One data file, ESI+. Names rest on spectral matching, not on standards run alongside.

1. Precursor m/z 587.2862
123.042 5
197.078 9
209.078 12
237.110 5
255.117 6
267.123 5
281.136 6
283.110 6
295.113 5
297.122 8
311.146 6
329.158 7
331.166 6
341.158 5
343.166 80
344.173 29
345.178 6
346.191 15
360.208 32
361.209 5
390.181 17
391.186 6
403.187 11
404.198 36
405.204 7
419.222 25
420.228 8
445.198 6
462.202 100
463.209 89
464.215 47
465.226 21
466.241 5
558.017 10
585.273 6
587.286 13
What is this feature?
Ion C33H39N4O6+, likely [M+H]+ of C33H38N4O6; structure open. Class: Tetrapyrroles and derivatives. Elutes at 4.8 min.
Chance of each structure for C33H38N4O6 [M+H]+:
C=CC1=C(C)C(Cc2[nH]c(C=c3[nH]c(=CC4=NC(=O)C(C)C4=CC)c(C)c3CCC(=O)O)c(CCC(=O)O)c2C)NC1=O (0.30)
other (0.70)
Fragment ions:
587.286 = C33H39N4O6+ (precursor)
465.226 = C26H31N3O5+•
462.202 = C26H28N3O5+
420.228 = C25H30N3O3+
404.198 = C24H26N3O3+
403.187 = C21H27N2O6+
390.181 = C20H26N2O6+•
360.208 = C23H26N3O+
346.191 = C22H24N3O+
344.173 = C19H24N2O4+•
343.166 = C19H23N2O4+
331.166 = C18H23N2O4+
295.113 = C22H15O+
267.123 = C14H19O5+

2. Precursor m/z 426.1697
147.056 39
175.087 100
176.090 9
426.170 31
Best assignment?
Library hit: Domperidone; C22H24ClN5O2; [M+H]+; C1(n2c(=O)[nH]c3cc(Cl)ccc32)CCN(CCCn2c(=O)[nH]c3ccccc32)CC1. (Organoheterocyclic compounds / Benzimidazoles). Elutes at 4.4 min.
Fragment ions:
426.170 = C22H25ClN5O2+ (precursor)
175.087 = C10H11N2O+ from *CCCn1c(=O)[nH]c2ccccc21
147.056 = C8H7N2O+ from *Cn1c(=O)[nH]c2ccccc21

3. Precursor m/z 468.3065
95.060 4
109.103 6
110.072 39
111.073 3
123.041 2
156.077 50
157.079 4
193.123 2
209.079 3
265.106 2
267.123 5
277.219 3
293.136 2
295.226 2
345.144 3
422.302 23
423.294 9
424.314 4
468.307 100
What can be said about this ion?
The ion is C24H42N3O6+. Elutes at 4.6 min.
Chance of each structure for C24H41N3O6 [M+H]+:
O=C(O)CCCCCCCCCCCCCCCC(O)C(=O)NC(Cc1cnc[nH]1)C(=O)O (in silico) (0.10)
CCCCCCCCC1OOC(CCCCCCCC(=O)NC(Cc2cnc[nH]2)C(=O)O)O1 (in silico) (0.05)
other (0.85)
Fragment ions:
468.307 = C24H42N3O6+ (precursor)
422.302 = C23H40N3O4+ (loss of CH2O2)
267.123 = C14H19O5+
193.123 = C12H17O2+
156.077 = C6H10N3O2+
110.072 = C5H8N3+
95.060 = C5H7N2+

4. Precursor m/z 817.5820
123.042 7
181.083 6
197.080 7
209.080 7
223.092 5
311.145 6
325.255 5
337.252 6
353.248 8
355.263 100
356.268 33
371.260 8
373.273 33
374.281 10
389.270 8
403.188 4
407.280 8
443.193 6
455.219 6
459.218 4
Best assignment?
The ion is C48H81O10+. Elutes at 5.1 min.
Fragment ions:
443.193 = C21H31O10+
407.280 = C24H39O5+
389.270 = C24H37O4+
355.263 = C24H35O2+
353.248 = C24H33O2+
337.252 = C24H33O+

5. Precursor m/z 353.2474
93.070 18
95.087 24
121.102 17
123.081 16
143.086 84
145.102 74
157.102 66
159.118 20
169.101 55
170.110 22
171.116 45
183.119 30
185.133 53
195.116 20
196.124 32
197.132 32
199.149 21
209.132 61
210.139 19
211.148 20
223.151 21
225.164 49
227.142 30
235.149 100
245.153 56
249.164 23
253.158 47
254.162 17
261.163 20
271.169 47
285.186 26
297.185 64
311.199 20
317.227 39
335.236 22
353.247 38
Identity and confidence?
The ion is C24H33O2+. Class: Steroids and steroid derivatives. Possibly formed in the source. Elutes at 5.4 min.
Fragment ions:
353.247 = C24H33O2+ (precursor)
317.227 = C24H29+ (loss of 2 H2O)
297.185 = C20H25O2+ (loss of C4H8)
285.186 = C19H25O2+ (loss of C5H8)
271.169 = C18H23O2+ (loss of C6H10)
249.164 = C19H21+
245.153 = C16H21O2+
235.149 = C18H19+
225.164 = C17H21+
211.148 = C16H19+
199.149 = C15H19+
195.116 = C15H15+
185.133 = C14H17+
170.110 = C13H14+•
169.101 = C13H13+
159.118 = C12H15+
157.102 = C12H13+
145.102 = C11H13+
143.086 = C11H11+
121.102 = C9H13+
93.070 = C7H9+

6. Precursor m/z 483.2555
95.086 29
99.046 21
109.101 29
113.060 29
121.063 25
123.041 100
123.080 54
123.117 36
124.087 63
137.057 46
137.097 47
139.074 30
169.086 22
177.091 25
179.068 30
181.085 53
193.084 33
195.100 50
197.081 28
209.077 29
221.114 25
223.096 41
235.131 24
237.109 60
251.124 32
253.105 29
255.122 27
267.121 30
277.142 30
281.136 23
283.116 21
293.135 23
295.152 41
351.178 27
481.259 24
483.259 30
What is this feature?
Level 4: C22H35FN6O3S | [M+H]+. Elutes at 10.2 min.
Fragment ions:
483.259 = C22H36FN6O3S+ (precursor)
351.178 = C16H24FN6S+
283.116 = C13H18FN3OS+•
251.124 = C18H16F+
221.114 = C9H13N6O+
123.117 = C9H15+
113.060 = C6H9O2+
109.101 = C8H13+
95.086 = C7H11+

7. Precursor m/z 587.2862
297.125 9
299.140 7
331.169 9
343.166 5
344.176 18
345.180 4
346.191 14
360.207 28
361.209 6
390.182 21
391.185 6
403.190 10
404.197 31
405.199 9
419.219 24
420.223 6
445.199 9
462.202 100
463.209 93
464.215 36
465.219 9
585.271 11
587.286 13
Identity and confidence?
Ion C33H39N4O6+, likely [M+H]+ of C33H38N4O6; structure open. Class: Tetrapyrroles and derivatives. Elutes at 5.3 min.
Chance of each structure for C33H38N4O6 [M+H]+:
C=CC1=C(C)C(=O)NC1=CC1=NC(=Cc2[nH]c(CC3NC(=O)C(CC)=C3C)c(C)c2CCC(=O)O)C(CCC(=O)O)=C1C (in silico) (0.12)
other (0.88)
Fragment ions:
587.286 = C33H39N4O6+ (precursor)
462.202 = C26H28N3O5+
419.219 = C22H31N2O6+
404.197 = C24H26N3O3+
390.182 = C23H24N3O3+
360.207 = C23H26N3O+
346.191 = C22H24N3O+
344.176 = C22H22N3O+
343.166 = C19H23N2O4+
331.169 = C23H23O2+
299.140 = C17H19N2O3+
297.125 = C17H17N2O3+

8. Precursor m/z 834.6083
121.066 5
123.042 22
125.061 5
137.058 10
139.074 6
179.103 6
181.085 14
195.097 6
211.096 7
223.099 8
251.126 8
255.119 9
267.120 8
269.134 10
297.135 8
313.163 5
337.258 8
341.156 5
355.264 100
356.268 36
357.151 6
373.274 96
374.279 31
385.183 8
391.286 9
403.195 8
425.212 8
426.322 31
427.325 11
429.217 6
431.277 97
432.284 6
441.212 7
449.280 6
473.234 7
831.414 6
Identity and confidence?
The ion is C48H84NO10+. Class: Steroids and steroid derivatives. Elutes at 5.8 min.
Fragment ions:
441.212 = C22H33O9+
426.322 = C24H44NO5+
425.212 = C29H29O3+
391.286 = C24H39O4+
373.274 = C24H37O3+
355.264 = C24H35O2+
341.156 = C24H21O2+
297.135 = C15H21O6+
125.061 = C7H9O2+
121.066 = C8H9O+

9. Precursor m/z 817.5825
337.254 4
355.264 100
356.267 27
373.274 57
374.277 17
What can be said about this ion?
The ion is C48H81O10+. Class: Steroids and steroid derivatives. Elutes at 5.7 min.
Fragment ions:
373.274 = C24H37O3+
355.264 = C24H35O2+
337.254 = C24H33O+

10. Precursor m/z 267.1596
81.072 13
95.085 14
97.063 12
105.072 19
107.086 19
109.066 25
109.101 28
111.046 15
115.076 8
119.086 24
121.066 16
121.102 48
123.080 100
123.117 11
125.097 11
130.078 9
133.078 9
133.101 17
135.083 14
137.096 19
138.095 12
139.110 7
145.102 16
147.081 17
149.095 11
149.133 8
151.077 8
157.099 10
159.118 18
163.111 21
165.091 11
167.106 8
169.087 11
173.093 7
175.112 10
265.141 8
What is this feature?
The ion is C15H23O4+. Elutes at 10.9 min.
Fragment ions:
175.112 = C12H15O+ (loss of C3H8O3)
169.087 = C9H13O3+ (loss of C6H10O)
165.091 = C10H13O2+
159.118 = C12H15+
149.133 = C11H17+
147.081 = C10H11O+
145.102 = C11H13+
137.096 = C9H13O+
133.101 = C10H13+
125.097 = C8H13O+
123.117 = C9H15+
121.102 = C9H13+
121.066 = C8H9O+
119.086 = C9H11+
115.076 = C6H11O2+
109.101 = C8H13+
109.066 = C7H9O+
107.086 = C8H11+
95.085 = C7H11+

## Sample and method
Study organism: Homo sapiens
Instrument: maXis
Preparation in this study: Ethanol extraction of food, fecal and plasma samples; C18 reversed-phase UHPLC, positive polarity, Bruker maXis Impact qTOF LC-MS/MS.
Method: C18 RP-UHPLC, positive polarity, Bruker maXis Impact
Extract: ethanol
Project: CIAO C18-LC-MS/MS Positive Polarity
Repository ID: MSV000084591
